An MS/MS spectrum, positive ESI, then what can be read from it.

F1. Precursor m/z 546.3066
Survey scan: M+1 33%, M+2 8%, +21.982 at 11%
55.0545|3.8 <C4H7+>, 83.0855|4.9 <C6H11+>, 91.0544|2.0 <C7H7+>, 93.0699|8.2 <C7H9+>, 111.0808|4.3 <C7H11O+>,
134.0963|3.0 <C9H12N+>, 222.1484|2.1 <C13H20NO2+>, 272.1285|2.4 <C16H18NO3+>, 340.1903|4.2 <C21H26NO3+>, 386.1959|15.3 <C22H28NO5+>,
496.2684|2.1 <C29H38NO6+ loss of CH6O2>, 514.2802|25.5 <C29H40NO7+ loss of CH4O>, 528.2962|2.0 <C30H42NO7+ loss of H2O>, 546.3065|100.0 <precursor>
Interpretation: Ion C30H44NO8+; neutral C30H43NO8, RDBE 10; structure open. Retention 516 s. Collision energy 32.

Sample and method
Organism or sample type: Homo sapiens
MS platform: Thermo Q Exactive HF-X Orbitrap
Sample metadata: clinical group: low semen quality; birth outcome: Not-live birth; material: seminal plasma; seminal quality: LSQ
Study: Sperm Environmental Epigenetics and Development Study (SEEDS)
